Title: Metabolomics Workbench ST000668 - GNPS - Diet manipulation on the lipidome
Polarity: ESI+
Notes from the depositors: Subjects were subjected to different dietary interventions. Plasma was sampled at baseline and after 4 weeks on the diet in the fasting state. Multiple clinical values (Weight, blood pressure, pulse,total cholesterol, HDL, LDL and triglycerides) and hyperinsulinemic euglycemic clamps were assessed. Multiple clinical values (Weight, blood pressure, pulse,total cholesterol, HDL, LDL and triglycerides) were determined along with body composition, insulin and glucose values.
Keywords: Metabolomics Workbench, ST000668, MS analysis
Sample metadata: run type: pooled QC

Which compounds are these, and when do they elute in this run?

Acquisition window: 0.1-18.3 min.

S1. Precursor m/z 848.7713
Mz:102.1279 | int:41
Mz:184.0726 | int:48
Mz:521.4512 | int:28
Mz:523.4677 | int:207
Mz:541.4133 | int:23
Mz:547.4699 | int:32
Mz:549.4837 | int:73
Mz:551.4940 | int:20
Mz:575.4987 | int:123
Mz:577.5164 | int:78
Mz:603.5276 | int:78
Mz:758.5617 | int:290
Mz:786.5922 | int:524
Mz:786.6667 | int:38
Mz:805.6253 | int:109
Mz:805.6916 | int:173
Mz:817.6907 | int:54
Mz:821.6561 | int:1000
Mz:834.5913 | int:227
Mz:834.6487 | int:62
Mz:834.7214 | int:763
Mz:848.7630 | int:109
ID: Level 3: TG 50:2 | C53H98O6 | [M+NH4]+. Only the total of carbons and double bonds is known. Retention 9.6 min.
Assigned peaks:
  102.1279 = C6H16N+
  523.4677 = C33H63O4+
  549.4837 = C35H65O4+
  575.4987 = C37H67O4+
  577.5164 = C37H69O4+
  848.7630 = C53H102NO6+ precursor

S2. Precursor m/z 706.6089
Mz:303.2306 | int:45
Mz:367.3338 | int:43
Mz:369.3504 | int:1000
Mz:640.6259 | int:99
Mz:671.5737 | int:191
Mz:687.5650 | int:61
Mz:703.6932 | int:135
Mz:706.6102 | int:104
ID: [M+NH4]+ of CE 20:4;O, C47H76O3. Confidence 0.96. Retention 9.3 min.
Assigned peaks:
  303.2306 = C20H31O2+
  367.3338 = C27H43+
  369.3504 = C27H45+
  671.5737 = C47H75O2+ (loss of H2O + NH3)
  706.6102 = C47H80NO3+ precursor

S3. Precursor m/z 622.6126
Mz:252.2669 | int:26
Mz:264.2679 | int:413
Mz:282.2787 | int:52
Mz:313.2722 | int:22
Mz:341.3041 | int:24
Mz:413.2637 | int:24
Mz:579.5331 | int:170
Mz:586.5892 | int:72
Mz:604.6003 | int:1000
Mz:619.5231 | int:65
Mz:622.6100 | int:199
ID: Fragments are those of a ceramide. Mass fits Cer 18:1;O2/22:0, C40H79NO3, as [M+H]+. Retention 8.5 min.
Assigned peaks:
  264.2679 = C18H34N+
  282.2787 = C18H36NO+
  586.5892 = C40H76NO+ (loss of 2 H2O)
  604.6003 = C40H78NO2+ (loss of H2O)
  622.6100 = C40H80NO3+ precursor

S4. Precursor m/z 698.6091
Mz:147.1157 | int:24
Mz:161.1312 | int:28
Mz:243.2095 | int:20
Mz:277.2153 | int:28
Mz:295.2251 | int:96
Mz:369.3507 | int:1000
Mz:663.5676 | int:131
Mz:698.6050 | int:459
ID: Likely formula C45H76O4 ([M+NH4]+, ion C45H80NO4+). Class: Steroids and steroid derivatives. Confidence 0.99. Retention 8.6 min.
Assigned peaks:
  295.2251 = C18H31O3+
  369.3507 = C27H45+
  663.5676 = C45H75O3+ (loss of H2O + NH3)
  698.6050 = C45H80NO4+ precursor

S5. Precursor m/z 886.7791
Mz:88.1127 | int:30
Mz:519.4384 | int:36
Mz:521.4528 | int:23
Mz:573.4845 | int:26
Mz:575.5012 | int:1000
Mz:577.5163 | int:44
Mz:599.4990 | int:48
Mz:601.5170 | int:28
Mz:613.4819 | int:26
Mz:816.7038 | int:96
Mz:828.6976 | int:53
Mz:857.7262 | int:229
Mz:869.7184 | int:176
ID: [M+NH4]+ of TG 53:4, C56H100O6 (rule-based lipid annotation). Only the total of carbons and double bonds is known. Retention 9.8 min.
Assigned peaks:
  575.5012 = C37H67O4+
  577.5163 = C37H69O4+
  599.4990 = C39H67O4+
  816.7038 = C51H94NO6+ (loss of C5H10)

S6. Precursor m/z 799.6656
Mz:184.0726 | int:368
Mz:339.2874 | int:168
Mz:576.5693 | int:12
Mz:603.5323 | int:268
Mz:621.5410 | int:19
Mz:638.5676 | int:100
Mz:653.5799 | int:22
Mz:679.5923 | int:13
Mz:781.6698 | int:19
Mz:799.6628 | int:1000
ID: Level 3: SM 41:2;O2 | C46H91N2O6P | [M+H]+. Retention 8.1 min.
Assigned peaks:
  184.0726 = C5H15NO4P+
  339.2874 = C21H39O3+
  799.6628 = C46H92N2O6P+ precursor

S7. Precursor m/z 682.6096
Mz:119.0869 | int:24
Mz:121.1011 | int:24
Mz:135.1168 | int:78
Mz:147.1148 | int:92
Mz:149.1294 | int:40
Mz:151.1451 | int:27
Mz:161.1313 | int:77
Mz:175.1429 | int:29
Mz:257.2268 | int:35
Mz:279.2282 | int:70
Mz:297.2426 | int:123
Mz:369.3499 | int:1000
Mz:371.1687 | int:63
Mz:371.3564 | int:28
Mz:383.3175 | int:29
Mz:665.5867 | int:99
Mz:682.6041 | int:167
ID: [M+NH4]+ of CE 18:2;O, C45H76O3. Confidence 0.96. Retention 9.7 min.
Assigned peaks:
  135.1168 = C10H15+
  161.1313 = C12H17+
  297.2426 = C18H33O3+
  369.3499 = C27H45+
  665.5867 = C45H77O3+ (loss of NH3)
  682.6041 = C45H80NO3+ precursor
